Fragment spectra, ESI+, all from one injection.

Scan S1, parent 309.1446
160.0756 | 91 [C10H10NO+]
202.1224 | 120 [C13H16NO+]
230.1174 | 131 [C14H16NO2+ (loss of CH5NO3)]
247.1440 | 214 [C14H19N2O2+ (loss of CH2O3)]
248.1282 | 96 [C14H18NO3+ (loss of CH3NO2)]
265.1547 | 388 [C14H21N2O3+ (loss of CO2)]
277.1184 | 103 [C14H17N2O4+ (loss of CH4O)]
291.0978 | 114
291.1340 | 287 [C15H19N2O4+ (loss of H2O)]
309.1447 | 999 [C15H21N2O5+ (precursor)]
Assignment: Composition C15H21N2O5+; not identified further. Elutes at 172 s.

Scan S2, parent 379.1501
105.0697 | 79 [C8H9+]
124.0756 | 56 [C7H10NO+]
319.1290 | 84 [C16H19N2O5+ (loss of C2H4O2)]
329.1134 | 52 [C17H17N2O5+ (loss of CH6O2)]
333.1439 | 69 [C17H21N2O5+ (loss of CH2O2)]
347.1240 | 145 [C17H19N2O6+ (loss of CH4O)]
361.1017 | 73
361.1394 | 264 [C18H21N2O6+ (loss of H2O)]
361.1766 | 71
379.1505 | 999 [C18H23N2O7+ (precursor)]
Assignment: Composition C18H23N2O7+; not identified further. Elutes at 175 s.

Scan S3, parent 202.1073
55.0178 | 121 [C3H3O+]
79.0540 | 146 [C6H7+]
85.0282 | 334 [C4H5O2+]
93.0697 | 160 [C7H9+]
107.0490 | 245 [C7H7O+ (loss of C2H9NO3)]
121.0647 | 725 [C8H9O+ (loss of CH7NO3)]
139.0752 | 161 [C8H11O2+ (loss of CH5NO2)]
149.0597 | 690 [C9H9O2+ (loss of 2 H2O + NH3)]
167.0703 | 167 [C9H11O3+ (loss of H2O + NH3)]
185.0808 | 999 [C9H13O4+ (loss of NH3)]
Assignment: Composition C9H16NO4+; not identified further. Elutes at 169 s.

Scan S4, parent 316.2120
62.0598 | 55 [C2H8NO+]
81.0695 | 67 [C6H9+]
84.0804 | 33
102.0911 | 999 [C5H12NO+]
115.0386 | 51 [C5H7O3+]
123.1165 | 255 [C9H15+]
128.1067 | 48 [C7H14NO+]
133.0492 | 13
184.1692 | 22
316.2114 | 483 [C16H30NO5+ (precursor)]
Assignment: Likely formula C16H29NO5 ([M+H]+, ion C16H30NO5+). Class: Fatty Acyls. Elutes at 173 s.
Chance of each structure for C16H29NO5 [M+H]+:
  COC(=O)CCC(=O)OCCN1C(C)(C)CC(O)CC1(C)C 0.11
  CC1(C)CC(OC(=O)CCCC(=O)O)CC(C)(C)N1CCO (in silico) 0.03
  COC(=O)CCC(=O)OC1CC(C)(C)N(CCO)C(C)(C)C1 (in silico) 0.03
  not listed 0.83

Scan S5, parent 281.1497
103.0540 | 450 [C8H7+]
107.0489 | 313 [C7H7O+]
131.0490 | 999 [C9H7O+]
149.0595 | 540 [C9H9O2+]
174.0912 | 215 [C11H12NO+]
208.1331 | 305 [C12H18NO2+ (loss of C2H3NO2)]
220.0967 | 707 [C12H14NO3+ (loss of C2H7NO)]
224.1103 | 292
264.1230 | 501 [C14H18NO4+ (loss of NH3)]
264.1594 | 410
Assignment: Composition C14H21N2O4+; not identified further. Another ion of the same compound would help confirm this. Elutes at 165 s.

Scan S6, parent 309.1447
123.0790 | 65
231.1126 | 85 [C13H15N2O2+ (loss of C2H6O3)]
249.1234 | 58 [C13H17N2O3+ (loss of C2H4O2)]
259.1076 | 73 [C14H15N2O3+ (loss of CH6O2)]
263.1389 | 76 [C14H19N2O3+ (loss of CH2O2)]
273.1233 | 89 [C15H17N2O3+ (loss of 2 H2O)]
277.1182 | 125 [C14H17N2O4+ (loss of CH4O)]
291.0976 | 164
291.1338 | 267 [C15H19N2O4+ (loss of H2O)]
309.1445 | 999 [C15H21N2O5+ (precursor)]
Assignment: Composition C15H21N2O5+; not identified further. Elutes at 160 s.

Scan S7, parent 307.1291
71.0488 | 51 [C4H7O+]
113.0593 | 126 [C6H9O2+]
115.0386 | 107 [C5H7O3+]
247.1076 | 89 [C13H15N2O3+ (loss of C2H4O2)]
261.1235 | 81 [C14H17N2O3+ (loss of CH2O2)]
262.1073 | 53 [C14H16NO4+ (loss of CH3NO)]
275.1022 | 77 [C14H15N2O4+ (loss of CH4O)]
289.1179 | 247 [C15H17N2O4+ (loss of H2O)]
289.1545 | 123
307.1288 | 999 [C15H19N2O5+ (precursor)]
Assignment: Composition C15H19N2O5+; not identified further. Elutes at 160 s.

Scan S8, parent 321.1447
231.1126 | 24 [C13H15N2O2+ (loss of C3H6O3)]
243.1125 | 34 [C14H15N2O2+ (loss of C2H6O3)]
259.1438 | 74 [C15H19N2O2+ (loss of CH2O3)]
261.1232 | 83 [C14H17N2O3+ (loss of C2H4O2)]
271.1074 | 25 [C15H15N2O3+ (loss of CH6O2)]
275.1393 | 29 [C15H19N2O3+ (loss of CH2O2)]
289.1180 | 127 [C15H17N2O4+ (loss of CH4O)]
303.0974 | 56
303.1336 | 210 [C16H19N2O4+ (loss of H2O)]
321.1443 | 999 [C16H21N2O5+ (precursor)]
Assignment: Composition C16H21N2O5+; not identified further. Elutes at 167 s.

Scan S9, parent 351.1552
241.0970 | 51 [C14H13N2O2+]
273.1233 | 50 [C15H17N2O3+ (loss of C2H6O3)]
289.1548 | 42 [C16H21N2O3+ (loss of CH2O3)]
291.1342 | 39 [C15H19N2O4+ (loss of C2H4O2)]
301.1183 | 117 [C16H17N2O4+ (loss of CH6O2)]
315.1335 | 38 [C17H19N2O4+ (loss of 2 H2O)]
319.1287 | 100 [C16H19N2O5+ (loss of CH4O)]
333.1082 | 92
333.1444 | 286 [C17H21N2O5+ (loss of H2O)]
351.1555 | 999 [C17H23N2O6+ (precursor)]
Assignment: Ion formula probably C17H23N2O6+. Elutes at 161 s.

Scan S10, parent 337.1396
274.1072 | 54 [C15H16NO4+ (loss of CH5NO2)]
275.1389 | 52 [C15H19N2O3+ (loss of CH2O3)]
277.1184 | 89 [C14H17N2O4+ (loss of C2H4O2)]
291.1342 | 85 [C15H19N2O4+ (loss of CH2O2)]
305.1129 | 101 [C15H17N2O5+ (loss of CH4O)]
319.0933 | 53
319.1288 | 275 [C16H19N2O5+ (loss of H2O)]
319.1652 | 51
320.1126 | 67 [C16H18NO6+ (loss of NH3)]
337.1397 | 999 [C16H21N2O6+ (precursor)]
Assignment: Ion formula probably C16H21N2O6+. Elutes at 158 s.

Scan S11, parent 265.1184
146.0599 | 83 [C9H8NO+]
168.1383 | 49
202.1224 | 41
204.1018 | 75 [C12H14NO2+ (loss of CH3NO2)]
219.1491 | 35
233.0920 | 41 [C12H13N2O3+ (loss of CH4O)]
233.1284 | 45
247.1077 | 357 [C13H15N2O3+ (loss of H2O)]
247.1441 | 139
265.1184 | 999 [C13H17N2O4+ (precursor)]
Assignment: Composition C13H17N2O4+; not identified further. Elutes at 171 s.

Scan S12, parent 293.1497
130.0861 | 206 [C6H12NO2+]
136.0756 | 95 [C8H10NO+]
206.1175 | 132 [C12H16NO2+ (loss of C3H5NO2)]
231.1128 | 70 [C13H15N2O2+ (loss of C2H6O2)]
233.0921 | 71 [C12H13N2O3+ (loss of C3H8O)]
247.1442 | 67 [C14H19N2O2+ (loss of CH2O2)]
261.1234 | 71 [C14H17N2O3+ (loss of CH4O)]
275.1033 | 78
275.1390 | 185 [C15H19N2O3+ (loss of H2O)]
293.1497 | 999 [C15H21N2O4+ (precursor)]
Assignment: Composition C15H21N2O4+; not identified further. Elutes at 169 s.

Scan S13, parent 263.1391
70.0647 | 285 [C4H8N+]
201.1014 | 51 [C12H13N2O+ (loss of C2H6O2)]
203.0809 | 39 [C11H11N2O2+ (loss of C3H8O)]
203.1170 | 40 [C12H15N2O+ (loss of C2H4O2)]
217.0967 | 39 [C12H13N2O2+ (loss of C2H6O)]
231.0754 | 58
231.1120 | 79 [C13H15N2O2+ (loss of CH4O)]
245.0914 | 79
245.1277 | 112 [C14H17N2O2+ (loss of H2O)]
263.1382 | 999 [C14H19N2O3+ (precursor)]
Assignment: Composition C14H19N2O3+; not identified further. Elutes at 158 s.

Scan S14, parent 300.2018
70.0650 | 15
87.0439 | 18
89.0596 | 999 [C4H9O2+]
107.0702 | 13
133.0859 | 552 [C6H13O3+]
151.0964 | 13
177.1120 | 156
195.1225 | 35
239.1486 | 33
283.1749 | 383 [C12H27O7+ (loss of NH3)]
Assignment: Best structure, with high confidence: Hexaethylene glycol, OCCOCCOCCOCCOCCOCCO (C12H26O7, [M+NH4]+). Class: Organooxygen compounds. Elutes at 161 s.
Chance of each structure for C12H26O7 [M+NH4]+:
  Hexaethylene glycol, OCCOCCOCCOCCOCCOCCO 0.95
  not listed 0.05

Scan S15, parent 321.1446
245.1282 | 67 [C14H17N2O2+ (loss of C2H4O3)]
247.1076 | 31 [C13H15N2O3+ (loss of C3H6O2)]
259.1439 | 26 [C15H19N2O2+ (loss of CH2O3)]
261.1234 | 27 [C14H17N2O3+ (loss of C2H4O2)]
275.1389 | 36 [C15H19N2O3+ (loss of CH2O2)]
277.1544 | 52 [C15H21N2O3+ (loss of CO2)]
289.1180 | 129 [C15H17N2O4+ (loss of CH4O)]
303.0974 | 29
303.1337 | 162 [C16H19N2O4+ (loss of H2O)]
321.1443 | 999 [C16H21N2O5+ (precursor)]
Assignment: Composition C16H21N2O5+; not identified further. Elutes at 173 s.

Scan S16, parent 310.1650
88.0391 | 153 [C3H6NO2+]
132.0806 | 53 [C9H10N+]
160.0756 | 52 [C10H10NO+]
190.1224 | 44 [C12H16NO+]
192.1017 | 91 [C11H14NO2+]
208.1331 | 38 [C12H18NO2+]
250.1437 | 146 [C14H20NO3+ (loss of C2H4O2)]
268.1543 | 41 [C14H22NO4+ (loss of C2H2O)]
292.1179 | 71
310.1649 | 999 [C16H24NO5+ (precursor)]
Assignment: Composition C16H24NO5+; not identified further. Elutes at 172 s.

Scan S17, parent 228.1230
74.0235 | 52 [C2H4NO2+]
80.0493 | 96 [C5H6N+]
95.0854 | 180 [C7H11+]
108.0807 | 55 [C7H10N+]
122.0964 | 999 [C8H12N+]
123.0803 | 51 [C8H11O+]
150.0913 | 107 [C9H12NO+ (loss of C2H6O3)]
154.0862 | 52 [C8H12NO2+ (loss of C3H6O2)]
182.1174 | 512 [C10H16NO2+ (loss of CH2O2)]
228.1229 | 323 [C11H18NO4+ (precursor)]
Assignment: Likely formula C11H17NO4 ([M+H]+, ion C11H18NO4+). Class: Carboxylic acids and derivatives. Elutes at 164 s.
Chance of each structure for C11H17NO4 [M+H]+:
  C=C(C)C1CNC(C(=O)O)C1CC(=O)OC (in silico) 0.15
  not listed 0.85

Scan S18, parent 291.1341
217.0852 | 56 [C13H13O3+ (loss of C2H6N2O)]
231.1123 | 199 [C13H15N2O2+ (loss of C2H4O2)]
245.0917 | 79 [C13H13N2O3+ (loss of C2H6O)]
245.1280 | 70 [C14H17N2O2+ (loss of CH2O2)]
245.1643 | 52
246.1119 | 52 [C14H16NO3+ (loss of CH3NO)]
259.1071 | 151 [C14H15N2O3+ (loss of CH4O)]
273.1229 | 178 [C15H17N2O3+ (loss of H2O)]
273.1593 | 140
291.1335 | 999 [C15H19N2O4+ (precursor)]
Assignment: Composition C15H19N2O4+; not identified further. Elutes at 168 s.

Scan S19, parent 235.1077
130.0650 | 302 [C9H8N+]
132.0442 | 241 [C8H6NO+]
143.1177 | 101
157.0759 | 210 [C10H9N2+ (loss of C2H6O3)]
158.0599 | 664 [C10H8NO+ (loss of C2H7NO2)]
175.0864 | 999 [C10H11N2O+ (loss of C2H4O2)]
199.1803 | 64
217.0971 | 84 [C12H13N2O2+ (loss of H2O)]
218.0810 | 67 [C12H12NO3+ (loss of NH3)]
235.1076 | 267 [C12H15N2O3+ (precursor)]
Assignment: Likely formula C12H14N2O3 ([M+H]+, ion C12H15N2O3+). Elutes at 159 s.
Chance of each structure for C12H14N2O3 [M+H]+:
  COC(=O)C(N)CC1C(=O)Nc2ccccc21 (in silico) 0.15
  COC(=O)CC1c2ccccc2NC(=O)C1N 0.05
  COC(=O)C1CC2c3ccccc3NOC2N1 0.05
  COC(=O)C1CC2(O)c3ccccc3NC2N1 0.05
  not listed 0.70

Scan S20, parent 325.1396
124.0755 | 103 [C7H10NO+]
261.1236 | 104 [C14H17N2O3+ (loss of CH2O2 + H2O)]
265.1190 | 113
279.1346 | 111
280.1179 | 115 [C14H18NO5+ (loss of CH3NO)]
293.1131 | 145 [C14H17N2O5+ (loss of CH4O)]
293.1498 | 157
307.1292 | 351 [C15H19N2O5+ (loss of H2O)]
308.1128 | 117 [C15H18NO6+ (loss of NH3)]
325.1407 | 999 [C15H21N2O6+ (precursor)]
Assignment: Composition C15H21N2O6+; not identified further. Elutes at 168 s.

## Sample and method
Mass spectrometer: Orbitrap Fusion Lumos
Preparation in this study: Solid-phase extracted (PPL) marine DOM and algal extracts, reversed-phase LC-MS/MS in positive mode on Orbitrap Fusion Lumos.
Material: marine dissolved organic matter
Method: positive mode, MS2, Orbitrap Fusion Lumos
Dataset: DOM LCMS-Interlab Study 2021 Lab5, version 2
